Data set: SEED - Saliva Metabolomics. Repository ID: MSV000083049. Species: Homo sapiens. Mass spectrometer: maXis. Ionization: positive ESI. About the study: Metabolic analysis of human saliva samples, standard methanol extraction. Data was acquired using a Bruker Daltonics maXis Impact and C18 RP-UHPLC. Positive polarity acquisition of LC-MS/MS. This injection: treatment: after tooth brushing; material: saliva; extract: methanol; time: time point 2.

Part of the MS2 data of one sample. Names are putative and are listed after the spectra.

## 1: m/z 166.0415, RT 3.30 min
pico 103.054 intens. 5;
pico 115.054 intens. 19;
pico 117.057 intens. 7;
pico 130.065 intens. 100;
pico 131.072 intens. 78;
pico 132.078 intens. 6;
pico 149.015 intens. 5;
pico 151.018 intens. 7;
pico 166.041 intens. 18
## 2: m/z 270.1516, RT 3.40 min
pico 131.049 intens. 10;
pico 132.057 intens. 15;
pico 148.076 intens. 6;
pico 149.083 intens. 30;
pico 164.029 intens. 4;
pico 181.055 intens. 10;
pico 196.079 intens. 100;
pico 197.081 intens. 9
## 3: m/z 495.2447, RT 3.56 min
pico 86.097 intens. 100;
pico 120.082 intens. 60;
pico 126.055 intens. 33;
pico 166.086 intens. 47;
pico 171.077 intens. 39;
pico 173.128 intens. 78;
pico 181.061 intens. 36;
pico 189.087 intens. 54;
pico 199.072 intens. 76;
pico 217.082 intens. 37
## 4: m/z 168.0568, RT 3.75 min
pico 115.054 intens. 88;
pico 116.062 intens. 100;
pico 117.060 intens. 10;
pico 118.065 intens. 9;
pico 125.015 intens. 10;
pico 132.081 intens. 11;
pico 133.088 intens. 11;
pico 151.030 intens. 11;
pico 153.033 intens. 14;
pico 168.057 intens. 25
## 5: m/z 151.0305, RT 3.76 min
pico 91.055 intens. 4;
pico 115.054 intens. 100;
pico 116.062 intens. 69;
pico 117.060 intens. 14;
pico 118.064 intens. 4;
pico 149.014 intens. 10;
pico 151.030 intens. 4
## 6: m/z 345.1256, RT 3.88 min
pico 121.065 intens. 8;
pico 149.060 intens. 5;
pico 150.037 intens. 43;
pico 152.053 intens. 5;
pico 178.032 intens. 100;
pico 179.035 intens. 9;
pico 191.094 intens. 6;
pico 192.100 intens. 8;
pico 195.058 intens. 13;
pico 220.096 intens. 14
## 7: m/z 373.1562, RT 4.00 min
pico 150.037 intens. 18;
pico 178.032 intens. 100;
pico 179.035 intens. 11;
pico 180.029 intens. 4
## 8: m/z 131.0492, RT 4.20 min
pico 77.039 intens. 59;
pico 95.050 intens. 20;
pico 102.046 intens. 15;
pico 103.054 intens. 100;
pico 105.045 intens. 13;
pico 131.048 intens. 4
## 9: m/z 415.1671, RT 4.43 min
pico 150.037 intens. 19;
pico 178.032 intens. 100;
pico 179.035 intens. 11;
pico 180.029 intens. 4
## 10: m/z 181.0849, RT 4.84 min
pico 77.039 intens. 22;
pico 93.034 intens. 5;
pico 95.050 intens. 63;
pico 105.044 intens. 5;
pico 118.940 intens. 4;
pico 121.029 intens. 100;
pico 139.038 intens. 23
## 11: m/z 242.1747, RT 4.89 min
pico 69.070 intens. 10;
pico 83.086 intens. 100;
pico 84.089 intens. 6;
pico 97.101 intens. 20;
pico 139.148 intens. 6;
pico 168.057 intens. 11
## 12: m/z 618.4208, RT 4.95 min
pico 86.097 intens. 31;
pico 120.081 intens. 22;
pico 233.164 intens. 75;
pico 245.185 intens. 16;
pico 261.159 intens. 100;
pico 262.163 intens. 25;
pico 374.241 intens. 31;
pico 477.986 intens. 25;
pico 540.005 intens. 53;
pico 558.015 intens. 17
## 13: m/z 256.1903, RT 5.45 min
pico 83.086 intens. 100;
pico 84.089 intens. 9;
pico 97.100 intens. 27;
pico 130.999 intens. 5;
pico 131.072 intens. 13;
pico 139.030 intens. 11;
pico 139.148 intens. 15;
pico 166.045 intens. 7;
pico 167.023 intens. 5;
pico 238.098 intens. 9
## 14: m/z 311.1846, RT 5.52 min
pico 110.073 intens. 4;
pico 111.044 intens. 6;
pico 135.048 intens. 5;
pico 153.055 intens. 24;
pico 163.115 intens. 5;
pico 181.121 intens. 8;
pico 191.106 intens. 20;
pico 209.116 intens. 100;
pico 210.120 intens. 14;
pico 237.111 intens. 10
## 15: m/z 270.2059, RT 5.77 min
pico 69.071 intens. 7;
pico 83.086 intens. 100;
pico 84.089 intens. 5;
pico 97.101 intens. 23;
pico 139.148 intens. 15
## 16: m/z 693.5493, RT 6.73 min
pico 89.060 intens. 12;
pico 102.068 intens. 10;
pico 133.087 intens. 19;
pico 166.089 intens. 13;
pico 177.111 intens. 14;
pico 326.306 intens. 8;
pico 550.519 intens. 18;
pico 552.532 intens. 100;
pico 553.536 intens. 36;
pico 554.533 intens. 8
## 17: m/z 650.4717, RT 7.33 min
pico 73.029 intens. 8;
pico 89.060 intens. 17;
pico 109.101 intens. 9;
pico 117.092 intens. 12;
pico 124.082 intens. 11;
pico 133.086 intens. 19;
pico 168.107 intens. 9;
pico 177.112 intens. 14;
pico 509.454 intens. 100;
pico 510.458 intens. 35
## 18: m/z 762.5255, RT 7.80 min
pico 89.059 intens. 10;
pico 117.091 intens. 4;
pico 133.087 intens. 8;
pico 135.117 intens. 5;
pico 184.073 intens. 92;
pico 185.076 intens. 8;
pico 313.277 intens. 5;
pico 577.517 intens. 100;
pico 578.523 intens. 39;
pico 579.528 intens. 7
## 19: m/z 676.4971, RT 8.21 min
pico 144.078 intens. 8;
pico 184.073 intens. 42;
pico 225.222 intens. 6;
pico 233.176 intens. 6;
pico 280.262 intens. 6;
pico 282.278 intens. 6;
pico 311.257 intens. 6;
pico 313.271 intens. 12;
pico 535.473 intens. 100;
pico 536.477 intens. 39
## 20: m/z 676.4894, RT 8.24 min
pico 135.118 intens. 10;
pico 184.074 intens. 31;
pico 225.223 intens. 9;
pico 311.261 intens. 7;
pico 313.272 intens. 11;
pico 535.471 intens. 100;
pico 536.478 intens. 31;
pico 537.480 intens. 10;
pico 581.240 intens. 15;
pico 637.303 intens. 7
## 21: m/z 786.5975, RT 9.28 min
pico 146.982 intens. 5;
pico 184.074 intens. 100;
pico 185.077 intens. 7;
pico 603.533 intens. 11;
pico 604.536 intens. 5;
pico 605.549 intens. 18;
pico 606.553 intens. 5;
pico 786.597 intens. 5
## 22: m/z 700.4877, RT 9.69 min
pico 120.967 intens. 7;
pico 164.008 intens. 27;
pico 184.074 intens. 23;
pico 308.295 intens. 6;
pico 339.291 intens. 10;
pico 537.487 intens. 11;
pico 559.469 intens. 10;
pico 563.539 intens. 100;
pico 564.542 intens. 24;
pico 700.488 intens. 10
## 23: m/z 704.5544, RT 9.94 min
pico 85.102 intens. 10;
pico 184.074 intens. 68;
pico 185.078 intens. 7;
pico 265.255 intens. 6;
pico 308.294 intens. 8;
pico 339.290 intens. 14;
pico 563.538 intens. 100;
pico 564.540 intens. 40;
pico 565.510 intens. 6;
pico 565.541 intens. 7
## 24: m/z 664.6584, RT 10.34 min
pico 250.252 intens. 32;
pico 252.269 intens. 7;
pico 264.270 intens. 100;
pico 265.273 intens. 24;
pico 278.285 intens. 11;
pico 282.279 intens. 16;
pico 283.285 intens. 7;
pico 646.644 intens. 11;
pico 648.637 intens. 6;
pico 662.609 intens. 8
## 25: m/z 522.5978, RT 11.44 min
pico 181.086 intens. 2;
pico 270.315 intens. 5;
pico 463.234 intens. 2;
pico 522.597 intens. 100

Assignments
1 (166.0415): Best ion formula, uncertain: C9H9ClN+. May be an in-source fragment.
Peak assignments: 103.054 C8H7+ loss of CH2ClN | 115.054 C9H7+ loss of H2ClN | 130.065 C9H8N+ loss of HCl | 149.015 C9H6Cl+ loss of NH3 | 166.041 precursor
2 (270.1516): Ion C14H24NO2S+, likely [M+H]+ of C14H23NO2S; structure open.
Peak assignments: 131.049 C9H7O+ | 148.076 C9H10NO+ | 196.079 C10H14NOS+ loss of C4H10O
3 (495.2447): Ion C23H35N4O8+, likely [M+H]+ of C23H34N4O8; structure open.
Ranked candidates for C23H34N4O8 [M+H]+: CC(C)CC(NC(=O)C(CO)NC(=O)C(N)CCC(=O)O)C(=O)NC(Cc1ccccc1)C(=O)O (in silico): 20% | none of these: 80%
Peak assignments: 86.097 C5H12N+ | 120.082 C8H10N+ | 126.055 C6H8NO2+ | 166.086 C9H12NO2+ | 171.077 C7H11N2O3+ | 173.128 C8H17N2O2+ | 181.061 C8H9N2O3+ | 189.087 C7H13N2O4+ | 199.072 C8H11N2O4+ | 217.082 C8H13N2O5+
4 (168.0568): Ion formula C9H11ClN+; adduct and structure open. Likely class: Benzene and substituted derivatives. May be an in-source fragment.
Peak assignments: 125.015 C7H6Cl+ loss of C2H5N | 132.081 C9H10N+ loss of HCl | 151.030 C9H8Cl+ loss of NH3 | 168.057 precursor
5 (151.0305): Ion formula C9H8Cl+; adduct and structure open.
Peak assignments: 91.055 C7H7+ loss of C2HCl | 115.054 C9H7+ loss of HCl | 151.030 precursor
6 (345.1256): Ion C18H21N2O3S+, likely [M+H]+ of C18H20N2O3S; structure open. Likely class: Benzothiazepines. (p = 0.97).
Ranked candidates for C18H20N2O3S [M+H]+: COc1ccc(C2Sc3ccccc3N(CCN)C(=O)C2O)cc1 (in silico): 22% | none of these: 78%
Peak assignments: 121.065 C8H9O+ | 149.060 C9H9O2+ | 150.037 C8H8NS+ | 152.053 C8H10NS+ | 178.032 C9H8NOS+ | 192.100 C11H14NO2+ | 220.096 C12H14NO3+
7 (373.1562): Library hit: Desacetyldiltiazem; C20H24N2O3S; [M+H]+; COc1ccc(C2Sc3ccccc3N(CCN(C)C)C(=O)C2O)cc1. Class: Benzothiazepines.
Peak assignments: 150.037 C8H8NS+ | 178.032 C9H8NOS+
8 (131.0492): Ion formula C9H7O+; adduct and structure open.
Peak assignments: 77.039 C6H5+ loss of C3H2O | 103.054 C8H7+ loss of CO | 131.048 precursor
9 (415.1671): Diltiazem, C22H26N2O4S, [M+H]+, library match (level 2). SMILES COc1ccc(C2Sc3ccccc3N(CCN(C)C)C(=O)C2OC(C)=O)cc1. Class: Organoheterocyclic compounds > Benzothiazepines.
Peak assignments: 150.037 C8H8NS+ | 178.032 C9H8NOS+ | 180.029 C8H6NO4+
10 (181.0849): Ion C10H13O3+, likely [M+H]+ of C10H12O3; structure open. Likely class: Benzene and substituted derivatives.
Ranked candidates for C10H12O3 [M+H]+: Isopropylparaben, CC(C)OC(=O)c1ccc(O)cc1: 48% | Propylparaben, CCCOC(=O)c1ccc(O)cc1: 32% | none of these: 20%
Peak assignments: 77.039 C6H5+ | 93.034 C6H5O+ loss of C4H8O2 | 95.050 C6H7O+ loss of C4H6O2 | 121.029 C7H5O2+ loss of C3H8O | 139.038 C7H7O3+ loss of C3H6
11 (242.1747): Ion formula C13H24NO3+; adduct and structure open. Likely class: Carboxylic acids and derivatives. (p = 1.00).
Peak assignments: 69.070 C5H9+ | 83.086 C6H11+ | 97.101 C7H13+ | 139.148 C10H19+
12 (618.4208): Ion C33H56N5O6+, likely [M+H]+ of C33H55N5O6; structure open. (p = 0.96).
Peak assignments: 86.097 C5H12N+ | 120.081 C8H10N+ | 233.164 C14H21N2O+ | 245.185 C12H25N2O3+
13 (256.1903): Ion C14H26NO3+, likely [M+H]+ of C14H25NO3; structure open. Likely class: Carboxylic acids and derivatives. (p = 0.92).
Ranked candidates for C14H25NO3 [M+H]+: COC(=O)CNC(=O)C1CC(C)CCC1C(C)C: 10% | none of these: 90%
Peak assignments: 83.086 C6H11+ | 97.100 C7H13+ | 139.148 C10H19+
14 (311.1846): Ion C17H27O5+, likely [M+H]+ of C17H26O5; structure open.
Peak assignments: 111.044 C6H7O2+ | 153.055 C8H9O3+ | 181.121 C11H17O2+ | 191.106 C12H15O2+ | 209.116 C12H17O3+ | 237.111 C13H17O4+ loss of C4H10O
15 (270.2059): Ion formula C15H28NO3+; adduct and structure open. Likely class: Carboxylic acids and derivatives. (p = 1.00).
Peak assignments: 69.071 C5H9+ | 83.086 C6H11+ | 97.101 C7H13+ | 139.148 C10H19+
16 (693.5493): Ion formula C37H78N2O7P+; adduct and structure open.
Peak assignments: 326.306 C20H40NO2+ | 550.519 C35H68NO3+ | 552.532 C35H70NO3+
17 (650.4717): Fragments are those of a phosphatidylethanolamine. Mass fits PE 29:0, C34H68NO8P, as [M+H]+.
Peak assignments: 73.029 C3H5O2+ | 109.101 C8H13+ | 117.092 C6H13O2+ | 509.454 C32H61O4+
18 (762.5255): Ion C40H77NO10P+, likely [M+H]+ of C40H76NO10P; structure open.
Peak assignments: 117.091 C6H13O2+ | 135.117 C10H15+ | 184.073 C5H15NO4P+
19 (676.4971): Ion formula C36H71NO8P+; adduct and structure open. Likely class: Glycerophospholipids. (p = 1.00).
Peak assignments: 184.073 C5H15NO4P+ | 225.222 C15H29O+ | 233.176 C12H25O4+ | 280.262 C18H34NO+ | 282.278 C18H36NO+ | 311.257 C19H35O3+ | 313.271 C19H37O3+ | 535.473 C34H63O4+
20 (676.4894): Ion formula C36H71NO8P+; adduct and structure open. Likely class: Glycerophospholipids. (p = 1.00).
Peak assignments: 135.118 C10H15+ | 225.223 C15H29O+ | 313.272 C19H37O3+ | 535.471 C34H63O4+ | 536.478 C30H67NO4P+
21 (786.5975): Ion formula C44H85NO8P+; adduct and structure open. Likely class: Glycerophospholipids.
Peak assignments: 184.074 C5H15NO4P+ | 786.597 precursor
22 (700.4877): Ion formula C36H72NNaO8P+; adduct and structure open. Likely class: Glycerophospholipids. (p = 0.99).
Peak assignments: 164.008 C2H8NNaO4P+ | 559.469 C34H64NaO4+ | 563.539 C35H72NaO3+ | 700.488 precursor
23 (704.5544): Ion formula C39H79NO7P+; adduct and structure open. Likely class: Glycerophospholipids.
Peak assignments: 85.102 C6H13+ | 184.074 C5H15NO4P+ | 265.255 C18H33O+ | 308.294 C20H38NO+ | 339.290 C21H39O3+ | 563.538 C37H71O3+
24 (664.6584): ceramide; Cer 43:1;O2; C43H85NO3; [M+H]+.
Peak assignments: 250.252 C17H32N+ | 252.269 C17H34N+ | 264.270 C18H34N+ | 278.285 C19H36N+ | 282.279 C18H36NO+ | 646.644 C43H84NO2+ loss of H2O | 648.637 C42H82NO3+ loss of CH4
25 (522.5978): Ion formula C36H76N+; adduct and structure open. (p = 0.93).
Peak assignments: 270.315 C18H40N+ | 522.597 precursor
